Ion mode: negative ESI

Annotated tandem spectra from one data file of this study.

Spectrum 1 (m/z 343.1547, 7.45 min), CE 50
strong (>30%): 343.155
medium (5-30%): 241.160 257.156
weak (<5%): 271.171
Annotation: Composition C20H23O5-; not identified further.
Peaks: 241.160 C17H21O- | 271.171 C18H23O2- (C2O3 lost) | 343.155 C20H23O5- precursor

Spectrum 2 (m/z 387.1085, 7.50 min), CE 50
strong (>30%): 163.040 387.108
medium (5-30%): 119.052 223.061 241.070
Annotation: Composition C20H19O8-; not identified further.
Peaks: 163.040 C9H7O3- | 223.061 C11H11O5- | 387.108 C20H19O8- precursor

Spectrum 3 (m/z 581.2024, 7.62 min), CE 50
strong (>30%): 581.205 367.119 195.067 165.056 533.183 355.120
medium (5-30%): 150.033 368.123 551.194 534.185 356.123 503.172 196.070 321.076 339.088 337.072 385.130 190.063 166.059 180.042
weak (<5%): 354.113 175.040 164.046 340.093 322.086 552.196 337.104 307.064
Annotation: C31H33O11-; most likely C31H34O11 as [M-H]-. No structure assigned. Class: 2-arylbenzofuran flavonoids.
Peaks: 150.033 C8H6O3-• | 165.056 C9H9O3- | 175.040 C10H7O3- | 195.067 C10H11O4- | 321.076 C19H13O5- | 337.072 C19H13O6- | 339.088 C19H15O6- | 355.120 C20H19O6- | 367.119 C21H19O6- | 385.130 C21H21O7- | 503.172 C29H27O8- (C2H6O3 lost) | 533.183 C30H29O9- (CH4O2 lost) | 581.205 C31H33O11- precursor
Chance of each structure for C31H34O11 [M-H]-: buddlenol A, COc1cc(C(O)C(CO)Oc2c(OC)cc(C3Oc4c(OC)cc(C=CC=O)cc4C3CO)cc2OC)ccc1O 0.44 | not listed 0.56

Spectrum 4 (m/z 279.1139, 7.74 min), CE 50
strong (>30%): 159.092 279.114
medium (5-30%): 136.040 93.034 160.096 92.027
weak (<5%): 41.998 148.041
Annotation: C17H15N2O2-; most likely C17H16N2O2 as [M-H]-. No structure assigned.
Peaks: 41.998 CNO- | 93.034 C6H5O- | 136.040 C7H6NO2- | 159.092 C10H11N2- | 279.114 C17H15N2O2- precursor
Chance of each structure for C17H16N2O2 [M-H]-: 4-hydroxy-N-[2-(1H-indol-3-yl)ethyl]benzamide, O=C(NCCc1c[nH]c2ccccc12)c1ccc(O)cc1 0.48 | 2-hydroxy-N-[2-(1H-indol-3-yl)ethyl]benzamide, O=C(NCCc1c[nH]c2ccccc12)c1ccccc1O 0.06 | not listed 0.46

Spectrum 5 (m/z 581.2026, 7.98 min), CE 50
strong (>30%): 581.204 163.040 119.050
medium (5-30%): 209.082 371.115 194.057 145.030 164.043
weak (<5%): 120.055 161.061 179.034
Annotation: C31H33O11-; most likely C31H34O11 as [M-H]-. No structure assigned.
Peaks: 119.050 C8H7O- | 145.030 C9H5O2- | 163.040 C9H7O3- | 209.082 C11H13O4- | 581.204 C31H33O11- precursor

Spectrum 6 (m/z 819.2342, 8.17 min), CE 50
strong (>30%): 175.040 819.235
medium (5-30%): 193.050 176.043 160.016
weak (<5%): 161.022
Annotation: Smiglaside C (Not validated), COc1cc(C=CC(=O)OCC2OC(CO)(OC3OC(COC(C)=O)C(OC(C)=O)C(O)C3OC(C)=O)C(OC(=O)C=Cc3ccc(O)c(OC)c3)C2O)ccc1O or a close isomer (C38H44O20, [M-H]-).
Peaks: 175.040 C10H7O3- | 819.235 C38H43O20- precursor
Chance of each structure for C38H44O20 [M-H]-: COc1cc(C=CC(=O)OCC2OC(COC(C)=O)(OC3OC(COC(C)=O)C(O)C(O)C3O)C(OC(=O)C=Cc3ccc(O)c(OC)c3)C2OC(C)=O)ccc1O 0.21 | Smiglaside C (Not validated), COc1cc(C=CC(=O)OCC2OC(CO)(OC3OC(COC(C)=O)C(OC(C)=O)C(O)C3OC(C)=O)C(OC(=O)C=Cc3ccc(O)c(OC)c3)C2O)ccc1O 0.07 | COc1cc(C=CC(=O)OCC2OC(COC(C)=O)(OC3OC(COC(C)=O)C(O)C(O)C3OC(C)=O)C(OC(=O)C=Cc3ccc(O)c(OC)c3)C2O)ccc1O 0.05 | not listed 0.67

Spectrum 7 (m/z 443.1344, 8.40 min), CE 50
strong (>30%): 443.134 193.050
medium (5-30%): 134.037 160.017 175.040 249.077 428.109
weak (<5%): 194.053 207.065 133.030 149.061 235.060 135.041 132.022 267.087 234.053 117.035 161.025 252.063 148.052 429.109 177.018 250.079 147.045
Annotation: Tentative: Diferuloyl glycerol (C23H24O9, [M-H]-), COc1cc(C=CC(=O)OCC(O)COC(=O)C=Cc2ccc(O)c(OC)c2)ccc1O, or a close isomer.
Peaks: 117.035 C8H5O- | 134.037 C8H6O2-• | 147.045 C9H7O2- | 149.061 C9H9O2- | 175.040 C10H7O3- | 193.050 C10H9O4- | 249.077 C13H13O5- | 443.134 C23H23O9- precursor

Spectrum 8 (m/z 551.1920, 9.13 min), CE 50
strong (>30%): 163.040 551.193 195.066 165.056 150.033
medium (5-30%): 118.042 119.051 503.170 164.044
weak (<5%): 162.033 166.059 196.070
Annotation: C30H31O10-; most likely C30H32O10 as [M-H]-. No structure assigned.
Peaks: 118.042 C8H6O-• | 119.051 C8H7O- | 150.033 C8H6O3-• | 163.040 C9H7O3- | 165.056 C9H9O3- | 195.066 C10H11O4- | 551.193 C30H31O10- precursor

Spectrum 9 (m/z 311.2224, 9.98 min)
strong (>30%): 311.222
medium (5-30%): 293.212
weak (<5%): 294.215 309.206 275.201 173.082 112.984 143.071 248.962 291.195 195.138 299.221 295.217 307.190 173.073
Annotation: C18H31O4-; most likely C18H32O4 as [M-H]-. No structure assigned. Class: Fatty Acyls.
Peaks: 143.071 C7H11O3- | 173.082 C8H13O4- | 275.201 C18H27O2- (2 H2O lost) | 293.212 C18H29O3- (H2O lost) | 311.222 C18H31O4- precursor

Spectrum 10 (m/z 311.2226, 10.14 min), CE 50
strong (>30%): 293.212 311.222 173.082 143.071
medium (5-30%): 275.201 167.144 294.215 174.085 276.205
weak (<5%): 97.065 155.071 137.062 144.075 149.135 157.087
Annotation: Composition C18H31O4-; not identified further. Class: Fatty Acyls.
Peaks: 97.065 C6H9O- | 143.071 C7H11O3- | 155.071 C8H11O3- | 167.144 C11H19O- | 173.082 C8H13O4- | 275.201 C18H27O2- (2 H2O lost) | 293.212 C18H29O3- (H2O lost) | 311.222 C18H31O4- precursor

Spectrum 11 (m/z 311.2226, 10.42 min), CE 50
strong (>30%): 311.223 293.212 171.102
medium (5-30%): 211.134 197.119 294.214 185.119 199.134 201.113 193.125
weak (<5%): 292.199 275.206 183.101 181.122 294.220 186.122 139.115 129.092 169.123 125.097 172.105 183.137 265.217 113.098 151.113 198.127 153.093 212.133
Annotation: Composition C18H31O4-; not identified further.
Peaks: 113.098 C7H13O- | 125.097 C8H13O- | 129.092 C7H13O2- | 169.123 C10H17O2- | 171.102 C9H15O3- | 197.119 C11H17O3- | 199.134 C11H19O3- | 201.113 C10H17O4- | 211.134 C12H19O3- | 265.217 C17H29O2- (CH2O2 lost) | 293.212 C18H29O3- (H2O lost) | 311.223 C18H31O4- precursor

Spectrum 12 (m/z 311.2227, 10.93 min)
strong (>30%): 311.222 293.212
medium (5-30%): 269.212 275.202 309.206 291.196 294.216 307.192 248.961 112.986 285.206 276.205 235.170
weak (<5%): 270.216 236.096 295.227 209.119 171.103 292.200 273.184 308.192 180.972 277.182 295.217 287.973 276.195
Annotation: C18H31O4-; most likely C18H32O4 as [M-H]-. No structure assigned.
Peaks: 171.103 C9H15O3- | 209.119 C12H17O3- | 235.170 C15H23O2- (C3H8O2 lost) | 269.212 C16H29O3- (C2H2O lost) | 275.202 C18H27O2- (2 H2O lost) | 277.182 C17H25O3- (CH6O lost) | 285.206 C16H29O4- (C2H2 lost) | 293.212 C18H29O3- (H2O lost) | 311.222 C18H31O4- precursor
